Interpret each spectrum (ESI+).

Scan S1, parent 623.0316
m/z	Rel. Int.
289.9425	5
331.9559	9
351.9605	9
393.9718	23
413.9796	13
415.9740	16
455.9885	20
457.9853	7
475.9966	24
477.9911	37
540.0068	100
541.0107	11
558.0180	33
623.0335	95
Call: Not annotated. It comes off at 7.5 min.

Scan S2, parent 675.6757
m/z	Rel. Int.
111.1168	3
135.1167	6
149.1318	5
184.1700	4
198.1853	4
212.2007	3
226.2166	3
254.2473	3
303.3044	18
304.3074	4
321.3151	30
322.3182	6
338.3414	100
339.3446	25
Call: Ion formula C44H87N2O2+; adduct and structure open. Likely class: Fatty Acyls. (p = 1.00). It comes off at 8.2 min.
Assigned peaks: 338.3414 = C22H44NO+; 321.3151 = C22H41O+; 303.3044 = C22H39+; 149.1318 = C11H17+; 135.1167 = C10H15+

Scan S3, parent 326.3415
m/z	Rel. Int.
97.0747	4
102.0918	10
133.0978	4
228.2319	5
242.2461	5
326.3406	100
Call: Ion formula C21H44NO+; adduct and structure open. (p = 0.93). It comes off at 8.5 min.
Possible structures for C21H44NO [M]+ (probability): 4-hexadecyl-4-methylmorpholin-4-ium, CCCCCCCCCCCCCCCC[N+]1(C)CCOCC1, p=0.30; something else, p=0.70
Assigned peaks: 326.3406 = precursor; 228.2319 = C14H30NO+; 102.0918 = C5H12NO+

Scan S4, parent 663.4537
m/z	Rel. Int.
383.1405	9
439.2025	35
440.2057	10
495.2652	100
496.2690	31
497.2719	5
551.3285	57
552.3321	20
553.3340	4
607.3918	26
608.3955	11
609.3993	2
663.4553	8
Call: C42H63O4P, seen as [M+H]+. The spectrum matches Tris(2,4-di-tert-butylphenyl)phosphate, CC(C)(C)c1ccc(OP(=O)(Oc2ccc(C(C)(C)C)cc2C(C)(C)C)Oc2ccc(C(C)(C)C)cc2C(C)(C)C)c(C(C)(C)C)c1 (MSI level 2). Compound class: Organic acids and derivatives > Organic phosphoric acids and derivatives. It comes off at 9.7 min.
Assigned peaks: 663.4553 = precursor; 607.3918 = C38H56O4P+; 551.3285 = C34H48O4P+; 495.2652 = C30H40O4P+; 439.2025 = C26H32O4P+; 383.1405 = C22H24O4P+

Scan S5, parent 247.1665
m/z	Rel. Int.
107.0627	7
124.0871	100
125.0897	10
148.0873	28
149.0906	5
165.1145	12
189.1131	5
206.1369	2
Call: Ion formula C12H19N6+; adduct and structure open. Another ion of the same compound would help confirm this. (p = 0.98). It comes off at 12.2 min.
Assigned peaks: 189.1131 = C10H13N4+; 148.0873 = C8H10N3+; 124.0871 = C6H10N3+

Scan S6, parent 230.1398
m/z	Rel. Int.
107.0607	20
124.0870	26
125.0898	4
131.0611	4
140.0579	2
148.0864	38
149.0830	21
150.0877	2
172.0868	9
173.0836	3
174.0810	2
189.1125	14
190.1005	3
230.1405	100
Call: Ion formula C12H16N5+; adduct and structure open. Likely class: Diazines. (p = 1.00). It comes off at 12.3 min.
Assigned peaks: 230.1405 = precursor; 189.1125 = C10H13N4+; 172.0868 = C10H10N3+; 148.0864 = C8H10N3+; 131.0611 = C8H7N2+; 124.0870 = C6H10N3+; 107.0607 = C6H7N2+

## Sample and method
Instrument: maXis
Sample metadata: method: positive ESI, C18, maXis qTOF; material: deoxycholic acid standard; run type: standard
Project: BileAcid - AnimalExtracts 88 positive
Keywords: bile acid, animal extract
Repository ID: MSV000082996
